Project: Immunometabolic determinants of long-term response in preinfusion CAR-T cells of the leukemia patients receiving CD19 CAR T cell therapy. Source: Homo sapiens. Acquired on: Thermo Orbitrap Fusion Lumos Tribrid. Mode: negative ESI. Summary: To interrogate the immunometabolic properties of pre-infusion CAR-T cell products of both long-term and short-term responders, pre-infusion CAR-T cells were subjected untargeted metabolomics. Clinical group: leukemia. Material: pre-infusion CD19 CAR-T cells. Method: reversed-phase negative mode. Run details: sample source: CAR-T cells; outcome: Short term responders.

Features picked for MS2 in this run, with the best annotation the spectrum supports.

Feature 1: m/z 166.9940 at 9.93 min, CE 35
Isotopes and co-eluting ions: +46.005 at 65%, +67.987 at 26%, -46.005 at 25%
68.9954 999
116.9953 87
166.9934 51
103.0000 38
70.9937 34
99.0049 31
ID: The ion is C3HF6O-.
Peak assignments: 68.9954: CF3-; 166.9934: C3HF6O- precursor

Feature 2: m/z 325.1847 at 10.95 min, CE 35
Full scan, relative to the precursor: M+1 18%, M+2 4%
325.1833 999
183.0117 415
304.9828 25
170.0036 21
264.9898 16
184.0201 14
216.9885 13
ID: C18H29O3S-; most likely C18H30O3S as [M-H]-. No structure assigned. Likely class: Benzene and substituted derivatives.
Candidates for C18H30O3S [M-H]-, with the chance of each: 4-dodecan-3-ylbenzenesulfonic acid, CCCCCCCCCC(CC)c1ccc(S(=O)(=O)O)cc1: 17%; 4-dodecan-6-ylbenzenesulfonic acid, CCCCCCC(CCCCC)c1ccc(S(=O)(=O)O)cc1: 12%; 4-dodecan-2-ylbenzenesulfonic acid, CCCCCCCCCCC(C)c1ccc(S(=O)(=O)O)cc1: 6%; Dodecylbenzenesulfonic acid, CCCCCCCCCCCCc1ccc(S(=O)(=O)O)cc1: 5%; something else: 60%
Peak assignments: 183.0117: C8H7O3S-; 325.1833: C18H29O3S- precursor

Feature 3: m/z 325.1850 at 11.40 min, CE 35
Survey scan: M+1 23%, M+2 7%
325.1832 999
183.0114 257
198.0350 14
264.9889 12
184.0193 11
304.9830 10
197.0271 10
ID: C18H29O3S-; most likely C18H30O3S as [M-H]-. No structure assigned. Likely class: Benzene and substituted derivatives.
Candidates for C18H30O3S [M-H]-, with the chance of each: 4-dodecan-3-ylbenzenesulfonic acid, CCCCCCCCCC(CC)c1ccc(S(=O)(=O)O)cc1: 17%; 4-dodecan-6-ylbenzenesulfonic acid, CCCCCCC(CCCCC)c1ccc(S(=O)(=O)O)cc1: 12%; 4-dodecan-2-ylbenzenesulfonic acid, CCCCCCCCCCC(C)c1ccc(S(=O)(=O)O)cc1: 6%; Dodecylbenzenesulfonic acid, CCCCCCCCCCCCc1ccc(S(=O)(=O)O)cc1: 5%; something else: 60%
Peak assignments: 183.0114: C8H7O3S-; 325.1832: C18H29O3S- precursor

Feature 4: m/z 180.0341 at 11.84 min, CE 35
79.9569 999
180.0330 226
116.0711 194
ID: C5H10NO4S-; most likely C5H11NO4S as [M-H]-. No structure assigned.
Candidates for C5H11NO4S [M-H]-, with the chance of each: CC(C)C(N)C(=O)S(=O)(=O)O (in silico): 14%; diethylamino(oxo)methanesulfonic acid, CCN(CC)C(=O)S(=O)(=O)O: 13%; Acamprosate, CC(=O)NCCCS(=O)(=O)O: 4%; something else: 69%
Peak assignments: 116.0711: C5H10NO2-; 180.0330: C5H10NO4S- precursor
